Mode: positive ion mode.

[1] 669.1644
50-100%: 303.0496 [C15H11O7+] | 15-50%: 465.1030 [C21H21O12+] | 4-15%: 187.0598 [C8H11O5+], 127.0389 [C6H7O3+], 109.0286 [C6H5O2+]
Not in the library, but it fragments like Linocinamarin (O=c1c(OC2OC(CO)C(O)C(O)C2O)c(-c2ccc(O)cc2)oc2c(OC3OC(CO)C(O)C(O)C3O)c(O)cc(O)c12) offset by +42.0106 = +C2H2O. Formula C29H32O18, [M+H]+. The link is tentative. Retention time: 4.3 min.

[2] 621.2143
50-100%: 621.2149 [C28H38NaO14+ (precursor)] | 15-50%: 232.0704 [C11H13NaO4+•], 411.1410 [C21H24NaO7+], 233.0782 [C11H14NaO4+], 201.0368 [C6H10NaO6+] | 4-15%: 203.0524 [C6H12NaO6+] | 0-4%: 441.1497, 113.0211 [C3H6NaO3+], 185.0422 [C6H10NaO5+]
C28H38NaO14+; most likely C28H38O14 as [M+Na]+. No structure assigned. Retention time: 4.4 min.
Structure candidates for C28H38O14 [M+Na]+, most likely first: COc1cc(C(OC2OC(CO)C(O)C(O)C2O)C(CO)Oc2c(OC)cc(C=CCO)cc2OC)cc(OC)c1O (0.49); COc1cc(C(O)C(COC2OC(CO)C(O)C(O)C2O)Oc2c(OC)cc(CC=CO)cc2OC)cc(OC)c1O (0.10); COc1cc(C(O)C(COC2C(O)OC(CO)C(O)C2O)Oc2c(OC)cc(C=CCO)cc2OC)cc(OC)c1O (0.04); other (0.37)

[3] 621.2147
50-100%: 621.2148 [C28H38NaO14+ (precursor)] | 15-50%: 232.0704 [C11H13NaO4+•], 411.1408 [C21H24NaO7+], 233.0783 [C11H14NaO4+], 201.0368 [C6H10NaO6+] | 4-15%: 203.0524 [C6H12NaO6+] | 0-4%: 441.1529 [C22H26NaO8+], 185.0418 [C6H10NaO5+]
C28H38NaO14+; most likely C28H38O14 as [M+Na]+. No structure assigned. Retention time: 4.4 min.
Structure candidates for C28H38O14 [M+Na]+, most likely first: COc1cc(C(OC2OC(CO)C(O)C(O)C2O)C(CO)Oc2c(OC)cc(C=CCO)cc2OC)cc(OC)c1O (0.49); COc1cc(C(O)C(COC2OC(CO)C(O)C(O)C2O)Oc2c(OC)cc(CC=CO)cc2OC)cc(OC)c1O (0.10); COc1cc(C(O)C(COC2C(O)OC(CO)C(O)C2O)Oc2c(OC)cc(C=CCO)cc2OC)cc(OC)c1O (0.04); other (0.37)

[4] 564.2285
50-100%: 223.0963 [C12H15O4+], 167.0338 [C8H7O4+] | 4-15%: 205.0857 [C12H13O3+], 85.0289 [C4H5O2+], 145.0495 [C6H9O4+]
C24H38NO14+; most likely C24H34O14 as [M+NH4]+. No structure assigned. Likely class: Tannins. Retention time: 4.4 min.

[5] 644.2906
50-100%: 209.0807 [C11H13O4+] | 4-15%: 181.0859 [C10H13O3+], 177.0547 [C10H9O3+], 149.0597 [C9H9O2+], 153.0912 [C9H13O2+]
C30H46NO14+; most likely C30H42O14 as [M+NH4]+. No structure assigned. Retention time: 4.4 min.

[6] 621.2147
50-100%: 621.2150 [C28H38NaO14+ (precursor)] | 15-50%: 232.0704 [C11H13NaO4+•], 411.1407 [C21H24NaO7+], 233.0782 [C11H14NaO4+], 201.0368 [C6H10NaO6+], 203.0523 [C6H12NaO6+] | 0-4%: 441.1537 [C22H26NaO8+], 185.0419 [C6H10NaO5+], 113.0211 [C3H6NaO3+]
C28H38NaO14+; most likely C28H38O14 as [M+Na]+. No structure assigned. Retention time: 4.4 min.
Structure candidates for C28H38O14 [M+Na]+, most likely first: COc1cc(C(OC2OC(CO)C(O)C(O)C2O)C(CO)Oc2c(OC)cc(C=CCO)cc2OC)cc(OC)c1O (0.49); COc1cc(C(O)C(COC2OC(CO)C(O)C(O)C2O)Oc2c(OC)cc(CC=CO)cc2OC)cc(OC)c1O (0.10); COc1cc(C(O)C(COC2C(O)OC(CO)C(O)C2O)Oc2c(OC)cc(C=CCO)cc2OC)cc(OC)c1O (0.04); other (0.37)

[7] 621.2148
50-100%: 621.2157 [C28H38NaO14+ (precursor)] | 15-50%: 232.0704 [C11H13NaO4+•], 411.1409 [C21H24NaO7+] | 4-15%: 233.0783 [C11H14NaO4+], 201.0367 [C6H10NaO6+], 203.0529 [C6H12NaO6+], 177.0544 [C10H9O3+], 556.7382 | 0-4%: 569.7711, 323.4001
C28H38NaO14+; most likely C28H38O14 as [M+Na]+. No structure assigned. Retention time: 4.4 min.
Structure candidates for C28H38O14 [M+Na]+, most likely first: COc1cc(C(OC2OC(CO)C(O)C(O)C2O)C(CO)Oc2c(OC)cc(C=CCO)cc2OC)cc(OC)c1O (0.49); COc1cc(C(O)C(COC2OC(CO)C(O)C(O)C2O)Oc2c(OC)cc(CC=CO)cc2OC)cc(OC)c1O (0.10); COc1cc(C(O)C(COC2C(O)OC(CO)C(O)C2O)Oc2c(OC)cc(C=CCO)cc2OC)cc(OC)c1O (0.04); other (0.37)

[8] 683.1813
50-100%: 317.0654 [C16H13O7+] | 4-15%: 127.0390 [C6H7O3+], 109.0287 [C6H5O2+], 187.0601, 85.0289 [C4H5O2+]
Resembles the [M+H]+ spectrum of RH-Mpap (COc1cc(O)c2c(=O)c(OC3OC(CO)C(O)C(O)C3OC3OC(CO)C(O)C(O)C3O)c(-c3ccc(O)c(O)c3)oc2c1, m/z 641.1712); the precursor differs by +C2H2O. Ion C30H35O18+, neutral C30H34O18. Treat the relationship as a lead only. Retention time: 4.4 min.

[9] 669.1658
50-100%: 303.0496 [C15H11O7+] | 4-15%: 465.1021 [C21H21O12+], 127.0390 [C6H7O3+], 85.0289 [C4H5O2+], 187.0600 [C8H11O5+], 109.0286 [C6H5O2+], 145.0495 [C6H9O4+]
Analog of Linocinamarin (O=c1c(OC2OC(CO)C(O)C(O)C2O)c(-c2ccc(O)cc2)oc2c(OC3OC(CO)C(O)C(O)C3O)c(O)cc(O)c12); mass difference +42.0106, +C2H2O. Likely C29H32O18, observed as [M+H]+. The scaffold is a hypothesis. Retention time: 4.4 min.

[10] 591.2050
50-100%: 591.2043 [C27H36NaO13+ (precursor)] | 15-50%: 232.0704 [C11H13NaO4+•], 201.0369 [C6H10NaO6+] | 4-15%: 203.0521 [C6H12NaO6+], 381.1302 [C20H22NaO6+], 233.0782 [C11H14NaO4+] | 0-4%: 113.0211 [C3H6NaO3+], 185.0418 [C6H10NaO5+], 215.0667, 95.0106 [C3H4NaO2+]
C27H36NaO13+; most likely C27H36O13 as [M+Na]+. No structure assigned. Retention time: 4.4 min.
Structure candidates for C27H36O13 [M+Na]+, most likely first: Guaiacylglycerol beta-sinapyl ether 7-O-glucoside, COc1cc(C(OC2OC(CO)C(O)C(O)C2O)C(CO)Oc2c(OC)cc(C=CCO)cc2OC)ccc1O (0.46); COc1cc(C=CCO)ccc1OC(CO)C(OC1OC(CO)C(O)C(O)C1O)c1cc(OC)c(O)c(OC)c1 (0.13); Citrusin B, COc1cc(C(O)C(CO)Oc2c(OC)cc(C=CCO)cc2OC)ccc1OC1OC(CO)C(O)C(O)C1O (0.06); other (0.35)

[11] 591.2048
50-100%: 591.2043 [C27H36NaO13+ (precursor)] | 15-50%: 232.0704 [C11H13NaO4+•], 201.0368 [C6H10NaO6+] | 4-15%: 381.1304 [C20H22NaO6+], 203.0523 [C6H12NaO6+], 233.0784 [C11H14NaO4+] | 0-4%: 185.0423 [C6H10NaO5+], 113.0210 [C3H6NaO3+], 411.1393
C27H36NaO13+; most likely C27H36O13 as [M+Na]+. No structure assigned. Retention time: 4.5 min.
Structure candidates for C27H36O13 [M+Na]+, most likely first: Guaiacylglycerol beta-sinapyl ether 7-O-glucoside, COc1cc(C(OC2OC(CO)C(O)C(O)C2O)C(CO)Oc2c(OC)cc(C=CCO)cc2OC)ccc1O (0.46); COc1cc(C=CCO)ccc1OC(CO)C(OC1OC(CO)C(O)C(O)C1O)c1cc(OC)c(O)c(OC)c1 (0.13); Citrusin B, COc1cc(C(O)C(CO)Oc2c(OC)cc(C=CCO)cc2OC)ccc1OC1OC(CO)C(O)C(O)C1O (0.06); other (0.35)

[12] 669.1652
50-100%: 303.0494 [C15H11O7+] | 15-50%: 345.0972 [C18H17O7+], 331.0818 [C17H15O7+], 465.1056 [C21H21O12+] | 4-15%: 85.0289 [C4H5O2+], 127.0393 [C6H7O3+], 187.0600 [C8H11O5+], 109.0287 [C6H5O2+], 145.0495 [C6H9O4+], 327.0864 [C18H15O6+]
C29H33O18+; most likely C29H32O18 as [M+H]+. No structure assigned. Likely class: Flavonoids. Retention time: 4.5 min.

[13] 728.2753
50-100%: 319.0810 [C16H15O7+], 387.1432 [C21H23O7+], 331.0809 [C17H15O7+], 153.0181 [C7H5O4+] | 15-50%: 195.0289 [C9H7O5+], 369.1330 [C21H21O6+], 69.0705 [C5H9+], 205.1223 [C13H17O2+] | 4-15%: 301.0700 [C16H13O6+], 313.0707 [C17H13O6+]
C33H46NO17+; most likely C33H42O17 as [M+NH4]+. No structure assigned. Likely class: Flavonoids. Retention time: 4.6 min.

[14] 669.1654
50-100%: 303.0498 [C15H11O7+] | 15-50%: 127.0391 [C6H7O3+], 85.0289 [C4H5O2+], 187.0601 [C8H11O5+], 109.0287 [C6H5O2+], 205.0707 [C8H13O6+] | 4-15%: 145.0495 [C6H9O4+], 97.0289 [C5H5O2+], 69.0342 [C4H5O+]
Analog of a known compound (O=c1c(OC2OC(CO)C(OC3OC(CO)C(O)C(O)C3O)C(O)C2O)c(-c2ccc(O)c(O)c2)oc2cc(O)cc(O)c12); mass difference +42.0106, +C2H2O. So [M+H]+ of C29H32O18. The formula is firmer than the structure. Retention time: 4.6 min.

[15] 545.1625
50-100%: 545.1621 [C25H30NaO12+ (precursor)], 383.1098 [C19H20NaO7+] | 0-4%: 527.1531 [C25H28NaO11+ (H2O lost)], 225.0753 [C11H13O5+], 177.0545 [C10H9O3+]
C25H30NaO12+; most likely C25H30O12 as [M+Na]+. No structure assigned. Retention time: 4.8 min.

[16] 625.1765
50-100%: 317.0653 [C16H13O7+] | 15-50%: 301.0702 [C16H13O6+] | 4-15%: 85.0289 [C4H5O2+], 71.0497 [C4H7O+], 129.0547 [C6H9O3+]
The ion is C28H33O16+. Retention time: 4.8 min.

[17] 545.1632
50-100%: 383.1101 [C19H20NaO7+], 545.1595 [C25H30NaO12+ (precursor)] | 15-50%: 207.0652 [C11H11O4+], 177.0544 [C10H9O3+], 343.1740 | 4-15%: 365.2678, 346.8232, 239.0190 [C10H7O7+], 390.0822, 175.0375 [C8H8NaO3+]
C25H30NaO12+; most likely C25H30O12 as [M+Na]+. No structure assigned. Retention time: 4.8 min.

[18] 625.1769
50-100%: 317.0652 [C16H13O7+], 301.0702 [C16H13O6+] | 4-15%: 85.0289 [C4H5O2+], 335.1371, 129.0547 [C6H9O3+]
The ion is C28H33O16+. Retention time: 4.8 min.

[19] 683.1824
50-100%: 317.0654 [C16H13O7+] | 15-50%: 127.0391 [C6H7O3+], 187.0600 [C8H11O5+], 85.0289 [C4H5O2+] | 4-15%: 109.0287 [C6H5O2+], 205.0706 [C8H13O6+], 145.0495 [C6H9O4+], 97.0288 [C5H5O2+], 69.0341 [C4H5O+], 81.0340 [C5H5O+]
The ion is C30H35O18+. Likely class: Flavonoids. Retention time: 4.9 min.

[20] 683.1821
50-100%: 317.0652 [C16H13O7+] | 15-50%: 127.0390 [C6H7O3+], 85.0289 [C4H5O2+], 187.0602 [C8H11O5+], 109.0286 [C6H5O2+] | 4-15%: 205.0698 [C8H13O6+], 145.0492 [C6H9O4+], 97.0287 [C5H5O2+], 81.0340 [C5H5O+], 69.0341 [C4H5O+]
The ion is C30H35O18+. Likely class: Flavonoids. Retention time: 5.0 min.

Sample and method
Sample origin: Schoenoplectus pungens
Instrument: Orbitrap Fusion
Run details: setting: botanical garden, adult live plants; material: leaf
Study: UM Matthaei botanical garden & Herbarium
Keywords: Plant peptides
